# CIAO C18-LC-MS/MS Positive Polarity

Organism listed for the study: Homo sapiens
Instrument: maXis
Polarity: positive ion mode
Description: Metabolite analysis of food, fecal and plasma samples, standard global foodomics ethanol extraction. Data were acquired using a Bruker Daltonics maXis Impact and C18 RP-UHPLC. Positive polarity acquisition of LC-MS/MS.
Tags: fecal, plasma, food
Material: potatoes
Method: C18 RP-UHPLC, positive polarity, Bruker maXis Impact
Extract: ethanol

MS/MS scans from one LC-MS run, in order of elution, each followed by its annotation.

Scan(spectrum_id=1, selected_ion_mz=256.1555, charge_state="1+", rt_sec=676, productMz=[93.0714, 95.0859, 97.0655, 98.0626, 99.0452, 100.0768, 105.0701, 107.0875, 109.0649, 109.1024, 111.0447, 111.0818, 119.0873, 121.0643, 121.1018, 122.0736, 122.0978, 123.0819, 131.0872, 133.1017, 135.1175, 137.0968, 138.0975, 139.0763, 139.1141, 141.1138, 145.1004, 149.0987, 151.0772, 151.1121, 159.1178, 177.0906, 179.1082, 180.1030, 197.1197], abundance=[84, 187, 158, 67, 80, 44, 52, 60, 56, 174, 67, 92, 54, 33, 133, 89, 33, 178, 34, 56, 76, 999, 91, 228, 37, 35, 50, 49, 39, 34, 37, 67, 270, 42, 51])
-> Composition C13H22NO4+; not identified further. (p = 0.97).
Peaks: 197.1197: C11H17O3+ (C2H5NO lost); 180.1030: C10H14NO2+ (C3H8O2 lost); 179.1082: C11H15O2+ (C2H7NO2 lost); 139.0763: C8H11O2+; 137.0968: C9H13O+; 135.1175: C10H15+; 133.1017: C10H13+; 123.0819: C8H11O+; 121.1018: C9H13+; 119.0873: C9H11+; 111.0818: C7H11O+; 111.0447: C6H7O2+; 109.1024: C8H13+; 109.0649: C7H9O+; 105.0701: C8H9+; 100.0768: C5H10NO+; 99.0452: C5H7O2+; 97.0655: C6H9O+; 95.0859: C7H11+; 93.0714: C7H9+

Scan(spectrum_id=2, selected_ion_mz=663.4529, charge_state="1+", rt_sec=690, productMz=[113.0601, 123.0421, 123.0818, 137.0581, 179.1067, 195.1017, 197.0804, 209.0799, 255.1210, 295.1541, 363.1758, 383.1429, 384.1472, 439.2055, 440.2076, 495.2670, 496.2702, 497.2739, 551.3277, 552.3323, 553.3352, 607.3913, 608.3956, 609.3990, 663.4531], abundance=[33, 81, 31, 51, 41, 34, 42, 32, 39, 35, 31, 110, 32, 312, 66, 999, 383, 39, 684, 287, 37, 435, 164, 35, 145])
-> Putatively Tris(2,4-di-tert-butylphenyl)phosphate (C42H63O4P, [M+H]+): CC(C)(C)c1ccc(OP(=O)(Oc2ccc(C(C)(C)C)cc2C(C)(C)C)Oc2ccc(C(C)(C)C)cc2C(C)(C)C)c(C(C)(C)C)c1. Class: Organic acids and derivatives / Organic phosphoric acids and derivatives.
Peaks: 663.4531: precursor; 495.2670: C30H40O4P+; 439.2055: C26H32O4P+; 383.1429: C22H24O4P+

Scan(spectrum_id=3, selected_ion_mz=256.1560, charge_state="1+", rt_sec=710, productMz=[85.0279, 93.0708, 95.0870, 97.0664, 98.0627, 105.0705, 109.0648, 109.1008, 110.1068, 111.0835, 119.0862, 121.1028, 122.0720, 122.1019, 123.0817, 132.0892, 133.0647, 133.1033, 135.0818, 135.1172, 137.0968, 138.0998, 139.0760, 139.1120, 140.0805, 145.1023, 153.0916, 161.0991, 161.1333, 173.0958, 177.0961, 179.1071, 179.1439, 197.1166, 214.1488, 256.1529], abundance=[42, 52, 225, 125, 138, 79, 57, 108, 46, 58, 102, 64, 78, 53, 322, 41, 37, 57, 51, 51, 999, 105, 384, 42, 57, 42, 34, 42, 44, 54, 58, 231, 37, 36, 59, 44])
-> Composition C13H22NO4+; not identified further. (p = 0.97).
Peaks: 179.1071: C11H15O2+ (C2H7NO2 lost); 161.1333: C12H17+ (CH5NO4 lost); 145.1023: C11H13+; 139.1120: C9H15O+; 139.0760: C8H11O2+; 137.0968: C9H13O+; 135.1172: C10H15+; 135.0818: C9H11O+; 123.0817: C8H11O+; 121.1028: C9H13+; 119.0862: C9H11+; 109.0648: C7H9O+; 105.0705: C8H9+; 97.0664: C6H9O+; 95.0870: C7H11+; 93.0708: C7H9+

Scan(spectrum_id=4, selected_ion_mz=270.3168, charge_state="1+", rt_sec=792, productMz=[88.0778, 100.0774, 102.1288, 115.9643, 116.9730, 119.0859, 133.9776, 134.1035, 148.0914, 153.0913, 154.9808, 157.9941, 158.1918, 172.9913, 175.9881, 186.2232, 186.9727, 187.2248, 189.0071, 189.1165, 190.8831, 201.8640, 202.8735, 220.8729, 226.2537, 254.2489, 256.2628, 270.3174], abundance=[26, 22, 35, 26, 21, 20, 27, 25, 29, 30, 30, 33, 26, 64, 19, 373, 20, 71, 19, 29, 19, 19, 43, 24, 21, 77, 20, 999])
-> Composition C18H40N+; not identified further. Likely class: Organonitrogen compounds. (p = 0.99).
Peaks: 270.3174: precursor; 226.2537: C15H32N+ (C3H8 lost); 186.2232: C12H28N+ (C6H12 lost); 158.1918: C10H24N+; 102.1288: C6H16N+
